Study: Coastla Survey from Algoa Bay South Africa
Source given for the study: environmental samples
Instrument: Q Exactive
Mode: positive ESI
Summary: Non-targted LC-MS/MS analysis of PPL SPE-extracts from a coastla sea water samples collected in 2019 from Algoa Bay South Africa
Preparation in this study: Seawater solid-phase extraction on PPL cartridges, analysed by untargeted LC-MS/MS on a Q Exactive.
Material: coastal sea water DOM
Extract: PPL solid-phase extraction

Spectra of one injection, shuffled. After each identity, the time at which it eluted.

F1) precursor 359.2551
359.2556[999] "C21H36NaO3+ precursor"
327.2292[709] "C20H32NaO2+"
228.1481[202] "C14H21NaO+•"
F2) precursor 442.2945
107.0494[999] "C7H7O+"
163.1115[354] "C11H15O+"
285.1485[304] "C18H21O3+"
191.1065[257] "C12H15O2+"
229.0853[209]
247.1684[114]
219.1747[72] "C15H23O+"
201.0907[50] "C13H13O2+"
313.1431[49] "C19H21O4+"
369.2079[49] "C23H29O4+"
F3) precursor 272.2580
255.2317[999] "C16H31O2+"
272.2589[753] "C16H34NO2+ precursor"
95.0858[348] "C7H11+"
254.2479[318] "C16H32NO+"
81.0705[170] "C6H9+"
109.1015[137] "C8H13+"
85.1017[124] "C6H13+"
230.2486[105]
123.1171[86] "C9H15+"
255.2563[73]
F4) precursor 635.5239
337.2734[999] "C21H37O3+"
95.0860[689] "C7H11+"
81.0704[648] "C6H9+"
599.5045[487] "C39H67O4+"
109.1016[334] "C8H13+"
121.1014[306] "C9H13+"
617.5114[239]
83.0862[234] "C6H11+"
107.0858[200] "C8H11+"
123.1170[167] "C9H15+"
F5) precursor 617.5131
617.5132[999] "C39H69O5+ precursor"
95.0859[464] "C7H11+"
81.0703[385] "C6H9+"
599.5048[303] "C39H67O4+"
93.0702[280] "C7H9+"
121.1014[204] "C9H13+"
107.0859[193] "C8H11+"
83.0863[159] "C6H11+"
79.0548[155] "C6H7+"
109.1018[135] "C8H13+"
F6) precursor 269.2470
109.1015[999] "C8H13+"
123.1169[617] "C9H15+"
95.0859[493] "C7H11+"
137.1325[405] "C10H17+"
83.0861[282] "C6H11+"
191.1792[236] "C14H23+"
163.1478[233]
135.1168[229] "C10H15+"
81.0705[224] "C6H9+"
149.1325[224]
F7) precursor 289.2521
109.1014[999] "C8H13+"
95.0859[968] "C7H11+"
127.1117[873] "C8H15O+"
289.2514[759] "C20H33O+ precursor"
133.1012[433] "C10H13+"
113.0963[407] "C7H13O+"
81.0704[336] "C6H9+"
123.1169[306] "C9H15+"
149.1326[284] "C11H17+"
147.1170[266] "C11H15+"

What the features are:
F1 (359.2551): Likely formula C21H36O3 ([M+Na]+, ion C21H36NaO3+). Likely class: Prenol lipids. RT 10.5 min.
F2 (442.2945): Likely formula C27H36O4 ([M+NH4]+, ion C27H40NO4+). (p = 0.95). RT 11.1 min.
F3 (272.2580): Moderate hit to Myristoyl Ethanolamide, C(CCCCCCCC)CCCCC(=O)NCCO; C16H33NO2 as [M+H]+. The formula is firmer than the structure. Chain isomers are possible. RT 10.4 min.
F4 (635.5239): Likely formula C39H70O6 ([M+H]+, ion C39H71O6+). Likely class: Fatty Acyls. (p = 0.96). RT 11.8 min.
F5 (617.5131): Tentative composition C39H69O5+. (p = 0.70). RT 11.8 min.
F6 (269.2470): Likely formula C17H32O2 ([M+H]+, ion C17H33O2+). RT 10.5 min.
F7 (289.2521): Ion formula C20H33O+; adduct and structure open. (p = 1.00). RT 10.8 min.
